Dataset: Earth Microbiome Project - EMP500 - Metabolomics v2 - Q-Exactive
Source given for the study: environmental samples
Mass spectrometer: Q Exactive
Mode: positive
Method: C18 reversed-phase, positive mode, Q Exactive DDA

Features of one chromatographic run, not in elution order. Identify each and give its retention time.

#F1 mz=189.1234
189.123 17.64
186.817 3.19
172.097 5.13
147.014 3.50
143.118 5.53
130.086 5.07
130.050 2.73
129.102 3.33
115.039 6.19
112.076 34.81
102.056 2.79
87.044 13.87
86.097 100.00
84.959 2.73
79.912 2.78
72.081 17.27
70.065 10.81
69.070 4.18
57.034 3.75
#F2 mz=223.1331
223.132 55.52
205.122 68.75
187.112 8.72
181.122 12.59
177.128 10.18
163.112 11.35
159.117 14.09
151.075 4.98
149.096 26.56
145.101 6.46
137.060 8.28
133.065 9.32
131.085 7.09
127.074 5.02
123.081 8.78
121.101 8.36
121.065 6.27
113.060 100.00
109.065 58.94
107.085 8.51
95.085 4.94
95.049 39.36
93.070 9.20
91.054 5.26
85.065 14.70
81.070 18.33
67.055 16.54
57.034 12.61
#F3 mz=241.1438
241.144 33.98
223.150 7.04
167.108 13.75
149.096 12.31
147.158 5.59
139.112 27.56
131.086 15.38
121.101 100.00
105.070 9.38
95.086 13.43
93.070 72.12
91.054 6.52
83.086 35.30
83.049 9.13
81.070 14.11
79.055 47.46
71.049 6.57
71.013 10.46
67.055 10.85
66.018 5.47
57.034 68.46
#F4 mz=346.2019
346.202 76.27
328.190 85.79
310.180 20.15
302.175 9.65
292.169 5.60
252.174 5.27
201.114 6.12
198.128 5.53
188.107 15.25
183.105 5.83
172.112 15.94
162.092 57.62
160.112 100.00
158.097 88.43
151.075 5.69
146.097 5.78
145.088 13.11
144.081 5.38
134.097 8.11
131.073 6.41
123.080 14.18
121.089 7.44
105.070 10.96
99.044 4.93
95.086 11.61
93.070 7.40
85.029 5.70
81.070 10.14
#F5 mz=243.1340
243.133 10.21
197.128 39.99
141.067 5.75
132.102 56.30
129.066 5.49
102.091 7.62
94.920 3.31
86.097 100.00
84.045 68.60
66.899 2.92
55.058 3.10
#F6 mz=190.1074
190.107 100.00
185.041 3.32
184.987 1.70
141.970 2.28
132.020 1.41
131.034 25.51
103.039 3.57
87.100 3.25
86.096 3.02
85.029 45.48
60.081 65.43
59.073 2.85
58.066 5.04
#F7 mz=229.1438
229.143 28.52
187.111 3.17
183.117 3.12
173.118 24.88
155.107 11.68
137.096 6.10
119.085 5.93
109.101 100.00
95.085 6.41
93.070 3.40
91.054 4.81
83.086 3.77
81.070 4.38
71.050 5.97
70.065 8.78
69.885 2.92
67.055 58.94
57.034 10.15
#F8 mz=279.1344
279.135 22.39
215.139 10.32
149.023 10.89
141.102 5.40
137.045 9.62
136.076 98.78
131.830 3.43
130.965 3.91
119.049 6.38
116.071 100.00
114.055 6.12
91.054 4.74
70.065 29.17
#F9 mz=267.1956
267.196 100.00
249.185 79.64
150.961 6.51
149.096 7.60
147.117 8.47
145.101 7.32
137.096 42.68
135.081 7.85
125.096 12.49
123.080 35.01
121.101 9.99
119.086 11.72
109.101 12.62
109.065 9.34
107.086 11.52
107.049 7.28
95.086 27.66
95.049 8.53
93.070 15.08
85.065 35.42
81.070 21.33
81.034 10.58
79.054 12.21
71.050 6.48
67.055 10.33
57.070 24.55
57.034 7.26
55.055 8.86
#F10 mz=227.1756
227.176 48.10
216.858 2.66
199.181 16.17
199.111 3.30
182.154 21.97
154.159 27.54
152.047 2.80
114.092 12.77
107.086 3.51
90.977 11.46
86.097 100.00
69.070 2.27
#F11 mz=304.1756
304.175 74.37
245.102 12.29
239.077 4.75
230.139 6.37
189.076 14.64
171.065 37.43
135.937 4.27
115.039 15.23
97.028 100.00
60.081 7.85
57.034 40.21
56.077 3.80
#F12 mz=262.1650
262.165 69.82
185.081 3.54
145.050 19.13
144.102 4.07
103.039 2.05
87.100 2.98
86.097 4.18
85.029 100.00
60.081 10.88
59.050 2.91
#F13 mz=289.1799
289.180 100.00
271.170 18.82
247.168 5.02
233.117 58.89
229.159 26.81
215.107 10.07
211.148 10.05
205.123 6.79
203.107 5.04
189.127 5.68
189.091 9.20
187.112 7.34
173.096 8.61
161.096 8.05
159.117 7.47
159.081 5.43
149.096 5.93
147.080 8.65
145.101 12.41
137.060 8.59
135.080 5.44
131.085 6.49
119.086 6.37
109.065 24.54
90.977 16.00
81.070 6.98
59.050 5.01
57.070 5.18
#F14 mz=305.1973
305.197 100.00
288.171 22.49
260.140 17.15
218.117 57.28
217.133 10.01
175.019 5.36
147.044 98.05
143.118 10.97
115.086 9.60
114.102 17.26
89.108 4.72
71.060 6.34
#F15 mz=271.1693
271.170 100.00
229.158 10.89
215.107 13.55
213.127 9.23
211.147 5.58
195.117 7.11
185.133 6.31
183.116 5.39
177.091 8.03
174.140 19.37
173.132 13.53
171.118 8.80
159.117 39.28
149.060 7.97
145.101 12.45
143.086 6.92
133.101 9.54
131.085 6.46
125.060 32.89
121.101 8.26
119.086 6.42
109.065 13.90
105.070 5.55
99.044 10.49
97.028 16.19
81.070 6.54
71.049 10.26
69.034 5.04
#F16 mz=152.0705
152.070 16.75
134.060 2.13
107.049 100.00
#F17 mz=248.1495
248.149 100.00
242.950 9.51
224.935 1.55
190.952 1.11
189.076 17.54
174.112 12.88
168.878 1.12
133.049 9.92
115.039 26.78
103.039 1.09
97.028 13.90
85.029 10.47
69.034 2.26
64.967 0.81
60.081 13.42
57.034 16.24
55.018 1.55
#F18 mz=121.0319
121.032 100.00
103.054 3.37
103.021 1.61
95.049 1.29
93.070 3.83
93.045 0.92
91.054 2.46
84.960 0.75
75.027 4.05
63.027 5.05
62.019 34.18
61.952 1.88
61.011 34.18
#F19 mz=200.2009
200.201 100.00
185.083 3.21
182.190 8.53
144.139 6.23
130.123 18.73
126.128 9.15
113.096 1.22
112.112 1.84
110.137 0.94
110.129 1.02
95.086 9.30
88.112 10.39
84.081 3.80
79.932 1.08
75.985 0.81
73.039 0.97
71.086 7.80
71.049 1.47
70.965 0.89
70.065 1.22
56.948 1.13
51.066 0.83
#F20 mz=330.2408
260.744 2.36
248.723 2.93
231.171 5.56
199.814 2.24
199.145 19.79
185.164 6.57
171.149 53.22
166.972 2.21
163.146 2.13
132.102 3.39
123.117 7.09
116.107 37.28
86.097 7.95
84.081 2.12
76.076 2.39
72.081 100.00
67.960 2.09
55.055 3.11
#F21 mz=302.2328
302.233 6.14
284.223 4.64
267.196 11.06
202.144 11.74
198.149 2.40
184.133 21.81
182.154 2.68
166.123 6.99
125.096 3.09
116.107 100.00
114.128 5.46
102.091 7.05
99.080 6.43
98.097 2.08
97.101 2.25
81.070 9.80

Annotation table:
F1 (189.1234): Ion C8H17N2O3+, likely [M+H]+ of C8H16N2O3; structure open. Class: Carboxylic acids and derivatives. Elutes at 0.5 min.
Fragment ions: 69.070 C5H9+ (loss of C3H8N2O3); 70.065 C4H8N+ (loss of C4H9NO3); 72.081 C4H10N+ (loss of C4H7NO3); 86.097 C5H12N+ (loss of C3H5NO3); 87.044 C4H7O2+ (loss of C4H10N2O); 112.076 C6H10NO+ (loss of C2H7NO2); 115.039 C5H7O3+ (loss of C3H10N2); 130.086 C6H12NO2+ (loss of C2H5NO); 143.118 C7H15N2O+ (loss of CH2O2); 172.097 C8H14NO3+ (loss of NH3); 189.123 precursor
F2 (223.1331): The ion is C13H19O3+. Elutes at 3.5 min.
Fragment ions: 57.034 C3H5O+ (loss of C10H14O2); 67.055 C5H7+ (loss of C8H12O3); 81.070 C6H9+ (loss of C7H10O3); 85.065 C5H9O+ (loss of C8H10O2); 91.054 C7H7+ (loss of C6H12O3); 93.070 C7H9+ (loss of C6H10O3); 95.049 C6H7O+ (loss of C7H12O2); 95.085 C7H11+ (loss of C6H8O3); 107.085 C8H11+ (loss of C5H8O3); 109.065 C7H9O+ (loss of C6H10O2); 113.060 C6H9O2+ (loss of C7H10O); 121.065 C8H9O+ (loss of C5H10O2); 123.081 C8H11O+ (loss of C5H8O2); 127.074 C7H11O2+ (loss of C6H8O); 131.085 C10H11+ (loss of C3H8O3); 133.065 C9H9O+ (loss of C4H10O2); 137.060 C8H9O2+ (loss of C5H10O); 145.101 C11H13+ (loss of C2H6O3); 149.096 C10H13O+ (loss of C3H6O2); 151.075 C9H11O2+ (loss of C4H8O); 159.117 C12H15+ (loss of CH2O2 + H2O); 163.112 C11H15O+ (loss of C2H4O2); 177.128 C12H17O+ (loss of CH2O2); 181.122 C11H17O2+ (loss of C2H2O); 187.112 C13H15O+ (loss of 2 H2O); 205.122 C13H17O2+ (loss of H2O); 223.132 precursor
F3 (241.1438): The ion is C13H21O4+. Elutes at 3.4 min.
Fragment ions: 57.034 C3H5O+ (loss of C10H16O3); 67.055 C5H7+ (loss of C8H14O4); 71.013 C3H3O2+ (loss of C10H18O2); 71.049 C4H7O+ (loss of C9H14O3); 79.055 C6H7+ (loss of C7H14O4); 81.070 C6H9+ (loss of C7H12O4); 83.049 C5H7O+ (loss of C8H14O3); 83.086 C6H11+ (loss of C7H10O4); 91.054 C7H7+ (loss of C6H14O4); 93.070 C7H9+ (loss of C6H12O4); 95.086 C7H11+ (loss of C6H10O4); 105.070 C8H9+ (loss of C5H12O4); 131.086 C10H11+ (loss of C3H10O4); 139.112 C9H15O+ (loss of C4H6O3); 149.096 C10H13O+ (loss of C3H8O3); 241.144 precursor
F4 (346.2019): Best ion formula, uncertain: C20H28NO4+. Elutes at 3.2 min.
Fragment ions: 81.070 C6H9+; 85.029 C4H5O2+; 93.070 C7H9+; 95.086 C7H11+; 99.044 C5H7O2+; 105.070 C8H9+; 123.080 C8H11O+; 134.097 C9H12N+; 144.081 C10H10N+; 145.088 C10H11N+•; 146.097 C10H12N+; 151.075 C9H11O2+ (loss of C11H17NO2); 158.097 C11H12N+ (loss of C9H16O4); 160.112 C11H14N+ (loss of C9H14O4); 162.092 C10H12NO+ (loss of C10H16O3); 172.112 C12H14N+ (loss of C8H14O4); 188.107 C12H14NO+ (loss of C8H14O3); 198.128 C14H16N+ (loss of C6H12O4); 252.174 C18H22N+ (loss of C2H6O4); 292.169 C20H22NO+ (loss of 3 H2O); 302.175 C18H24NO3+ (loss of C2H4O); 310.180 C20H24NO2+ (loss of 2 H2O); 328.190 C20H26NO3+ (loss of H2O); 346.202 precursor
F5 (243.1340): The ion is C11H19N2O4+. Class: Carboxylic acids and derivatives. Elutes at 2.3 min.
Fragment ions: 84.045 C4H6NO+ (loss of C7H13NO3); 86.097 C5H12N+ (loss of C6H7NO4); 102.091 C5H12NO+ (loss of C6H7NO3); 129.066 C5H9N2O2+ (loss of C6H10O2); 132.102 C6H14NO2+ (loss of C5H5NO2); 141.067 C6H9N2O2+ (loss of C5H10O2); 197.128 C10H17N2O2+ (loss of CH2O2); 243.133 precursor
F6 (190.1074): The ion is C8H16NO4+. Elutes at 0.4 min.
Fragment ions: 58.066 C3H8N+ (loss of C5H8O4); 60.081 C3H10N+ (loss of C5H6O4); 85.029 C4H5O2+ (loss of C4H11NO2); 86.096 C5H12N+ (loss of C3H4O4); 103.039 C4H7O3+ (loss of C4H9NO); 131.034 C5H7O4+ (loss of C3H9N); 190.107 precursor
F7 (229.1438): Ion C12H21O4+, likely [M+H]+ of C12H20O4; structure open. Elutes at 3.2 min.
Fragment ions: 57.034 C3H5O+ (loss of C9H16O3); 67.055 C5H7+ (loss of C7H14O4); 71.050 C4H7O+ (loss of C8H14O3); 81.070 C6H9+ (loss of C6H12O4); 91.054 C7H7+ (loss of C5H14O4); 95.085 C7H11+ (loss of C5H10O4); 109.101 C8H13+ (loss of C4H8O4); 119.085 C9H11+ (loss of C3H10O4); 137.096 C9H13O+ (loss of C3H8O3); 155.107 C9H15O2+ (loss of C3H6O2); 173.118 C9H17O3+ (loss of C3H4O); 229.143 precursor
F8 (279.1344): Putatively tyrosyl-proline (C14H18N2O4, [M+H]+): NC(Cc1ccc(O)cc1)C(=O)N1CCCC1C(=O)O. Compound class: Organic acids and derivatives / Carboxylic acids and derivatives. Elutes at 0.6 min.
Fragment ions: 70.065 C4H8N+ pyrrolinium (proline/pyrrolidine immonium); 91.054 C7H7+ benzyl/tropylium; 114.055 C5H8NO2+ (*N1CCCC1C(=O)O); 116.071 C5H10NO2+ (*N1CCCC1C(=O)O); 119.049 C8H7O+ (loss of C6H12N2O3); 136.076 C8H10NO+ tyrosine immonium; 279.135 precursor
F9 (267.1956): Ion C16H27O3+, likely [M+H]+ of C16H26O3; structure open. Elutes at 3.5 min.
Fragment ions: 55.055 C4H7+; 57.034 C3H5O+; 57.070 C4H9+; 67.055 C5H7+; 71.050 C4H7O+ (loss of C12H20O2); 79.054 C6H7+ (loss of C10H20O3); 81.034 C5H5O+ (loss of C11H22O2); 81.070 C6H9+ (loss of C10H18O3); 85.065 C5H9O+ (loss of C11H18O2); 93.070 C7H9+ (loss of C9H18O3); 95.049 C6H7O+ (loss of C10H20O2); 95.086 C7H11+ (loss of C9H16O3); 107.049 C7H7O+ (loss of C9H20O2); 107.086 C8H11+ (loss of C8H16O3); 109.065 C7H9O+ (loss of C9H18O2); 109.101 C8H13+ (loss of C8H14O3); 119.086 C9H11+ (loss of C7H16O3); 123.080 C8H11O+ (loss of C8H16O2); 125.096 C8H13O+ (loss of C8H14O2); 135.081 C9H11O+ (loss of C7H16O2); 137.096 C9H13O+ (loss of C7H14O2); 145.101 C11H13+ (loss of C5H14O3); 147.117 C11H15+ (loss of C5H12O3); 149.096 C10H13O+ (loss of C6H14O2); 249.185 C16H25O2+ (loss of H2O); 267.196 precursor
Chance of each structure for C16H26O3 [M+H]+: 9-(5-propylfuran-2-yl)nonanoic acid, CCCc1ccc(CCCCCCCCC(=O)O)o1, p=24%; 5-Butyl-2-furanoctanoic acid, CCCCc1ccc(CCCCCCCC(=O)O)o1, p=13%; something else, p=63%
F10 (227.1756): Ion C12H23N2O2+, likely [M+H]+ of C12H22N2O2; structure open. Class: Carboxylic acids and derivatives. Elutes at 3.5 min.
Fragment ions: 86.097 C5H12N+ (loss of C7H11NO2); 114.092 C6H12NO+ (loss of C6H11NO); 154.159 C10H20N+ (loss of C2H3NO2); 182.154 C11H20NO+ (loss of CH3NO); 199.181 C11H23N2O+ (loss of CO); 227.176 precursor
Chance of each structure for C12H22N2O2 [M+H]+: Cyclo(L-leucyl-leucyl), CC(C)CC1NC(=O)C(CC(C)C)NC1=O, p=51%; Cyclo-(Leu-Ile), CCC(C)C1N=C(O)C(CC(C)C)N=C1O, p=4%; something else, p=45%
F11 (304.1756): The ion is C14H26NO6+. Elutes at 1.9 min.
Fragment ions: 57.034 C3H5O+; 60.081 C3H10N+; 97.028 C5H5O2+; 115.039 C5H7O3+ (loss of C9H19NO3); 171.065 C8H11O4+ (loss of C6H15NO2); 189.076 C8H13O5+ (loss of C6H13NO); 230.139 C11H20NO4+ (loss of C3H6O2); 245.102 C11H17O6+ (loss of C3H9N); 304.175 precursor
F12 (262.1650): Level 3: CAR 5:0;O | C12H23NO5 | [M+H]+. The places of the oxygens and of any double bond are not determined. Elutes at 0.4 min.
Fragment ions: 60.081 C3H10N+; 85.029 C4H5O2+ (loss of C8H19NO3); 86.097 C5H12N+ (loss of C7H12O5); 144.102 C7H14NO2+ (loss of C5H10O3); 145.050 C6H9O4+ (loss of C6H15NO); 262.165 precursor
F13 (289.1799): The ion is C18H25O3+. Elutes at 3.6 min.
Fragment ions: 57.070 C4H9+; 59.050 C3H7O+; 81.070 C6H9+; 109.065 C7H9O+ (loss of C11H16O2); 119.086 C9H11+ (loss of C9H14O3); 131.085 C10H11+ (loss of C8H14O3); 135.080 C9H11O+ (loss of C9H14O2); 137.060 C8H9O2+ (loss of C10H16O); 145.101 C11H13+ (loss of C7H12O3); 147.080 C10H11O+ (loss of C8H14O2); 149.096 C10H13O+ (loss of C8H12O2); 159.081 C11H11O+ (loss of C7H14O2); 159.117 C12H15+ (loss of C6H10O3); 161.096 C11H13O+ (loss of C7H12O2); 173.096 C12H13O+ (loss of C6H12O2); 187.112 C13H15O+ (loss of C5H10O2); 189.091 C12H13O2+ (loss of C6H12O); 189.127 C13H17O+ (loss of C5H8O2); 203.107 C13H15O2+ (loss of C5H10O); 205.123 C13H17O2+ (loss of C5H8O); 211.148 C16H19+ (loss of C2H6O3); 215.107 C14H15O2+ (loss of C4H10O); 229.159 C16H21O+ (loss of C2H4O2); 233.117 C14H17O3+ (loss of C4H8); 247.168 C16H23O2+ (loss of C2H2O); 271.170 C18H23O2+ (loss of H2O); 289.180 precursor
F14 (305.1973): Ion C16H25N4O2+, likely [M+H]+ of C16H24N4O2; structure open. Class: Cinnamic acids and derivatives. Elutes at 2.6 min.
Fragment ions: 71.060 C3H7N2+; 89.108 C4H13N2+; 114.102 C5H12N3+ (loss of C11H13NO2); 115.086 C5H11N2O+ (loss of C11H14N2O); 143.118 C7H15N2O+ (loss of C9H10N2O); 147.044 C9H7O2+ (loss of C7H18N4); 217.133 C13H17N2O+ (loss of C3H8N2O); 218.117 C13H16NO2+ (loss of C3H9N3); 260.140 C14H18N3O2+ (loss of C2H7N); 288.171 C16H22N3O2+ (loss of NH3); 305.197 precursor
F15 (271.1693): The ion is C18H23O2+. Elutes at 3.8 min.
Fragment ions: 69.034 C4H5O+; 71.049 C4H7O+; 81.070 C6H9+ (loss of C12H14O2); 97.028 C5H5O2+ (loss of C13H18); 99.044 C5H7O2+ (loss of C13H16); 105.070 C8H9+ (loss of C10H14O2); 109.065 C7H9O+ (loss of C11H14O); 119.086 C9H11+ (loss of C9H12O2); 125.060 C7H9O2+ (loss of C11H14); 131.085 C10H11+ (loss of C8H12O2); 133.101 C10H13+ (loss of C8H10O2); 143.086 C11H11+ (loss of C7H12O2); 145.101 C11H13+ (loss of C7H10O2); 149.060 C9H9O2+ (loss of C9H14); 159.117 C12H15+ (loss of C6H8O2); 171.118 C13H15+ (loss of C5H8O2); 173.132 C13H17+ (loss of C5H6O2); 174.140 C13H18+•; 177.091 C11H13O2+ (loss of C7H10); 183.116 C14H15+ (loss of C4H8O2); 185.133 C14H17+ (loss of C4H6O2); 195.117 C15H15+ (loss of C3H8O2); 213.127 C15H17O+ (loss of C3H6O); 215.107 C14H15O2+ (loss of C4H8); 229.158 C16H21O+ (loss of C2H2O); 271.170 precursor
F16 (152.0705): The ion is C8H10NO2+. Elutes at 0.5 min.
Fragment ions: 107.049 C7H7O+ (loss of CH3NO); 152.070 precursor
F17 (248.1495): The ion is C11H22NO5+. Elutes at 0.4 min.
Fragment ions: 55.018 C3H3O+ (loss of C8H19NO4); 57.034 C3H5O+ (loss of C8H17NO4); 60.081 C3H10N+ (loss of C8H12O5); 69.034 C4H5O+ (loss of C7H17NO4); 85.029 C4H5O2+ (loss of C7H17NO3); 97.028 C5H5O2+ (loss of C6H17NO3); 103.039 C4H7O3+ (loss of C7H15NO2); 115.039 C5H7O3+ (loss of C6H15NO2); 133.049 C5H9O4+ (loss of C6H13NO); 174.112 C8H16NO3+ (loss of C3H6O2); 189.076 C8H13O5+ (loss of C3H9N); 248.149 precursor
F18 (121.0319): Ion C4H9O2S+, likely [M+H]+ of C4H8O2S; structure open. Class: Carboxylic acids and derivatives. Elutes at 0.3 min.
Fragment ions: 61.011 C2H5S+ (loss of C2H4O2); 63.027 C2H7S+ (loss of C2H2O2); 75.027 C3H7S+ (loss of CH2O2); 103.021 C4H7OS+ (loss of H2O); 121.032 precursor
F19 (200.2009): Ion C12H26NO+, likely [M+H]+ of C12H25NO; structure open. Elutes at 3.6 min.
Fragment ions: 70.065 C4H8N+ (loss of C8H18O); 71.049 C4H7O+ (loss of C8H19N); 71.086 C5H11+ (loss of C7H15NO); 84.081 C5H10N+ (loss of C7H16O); 88.112 C5H14N+ (loss of C7H12O); 95.086 C7H11+ (loss of C5H15NO); 112.112 C7H14N+ (loss of C5H12O); 113.096 C7H13O+ (loss of C5H13N); 126.128 C8H16N+ (loss of C4H10O); 130.123 C7H16NO+ (loss of C5H10); 144.139 C8H18NO+ (loss of C4H8); 182.190 C12H24N+ (loss of H2O); 200.201 precursor
F20 (330.2408): The ion is C19H33NNaO2+. Another ion of the same compound would help confirm this. Elutes at 2.6 min.
Fragment ions: 72.081 C4H10N+; 86.097 C5H12N+; 116.107 C6H14NO+; 123.117 C9H15+
F21 (302.2328): The ion is C16H32NO4+. Elutes at 3.5 min.
Fragment ions: 81.070 C6H9+; 99.080 C6H11O+; 102.091 C5H12NO+; 114.128 C7H16N+ (loss of C9H16O4); 116.107 C6H14NO+ (loss of C10H18O3); 166.123 C10H16NO+ (loss of C6H16O3); 184.133 C10H18NO2+ (loss of C6H14O2); 202.144 C10H20NO3+ (loss of C6H12O); 267.196 C16H27O3+ (loss of H2O + NH3); 284.223 C16H30NO3+ (loss of H2O); 302.233 precursor
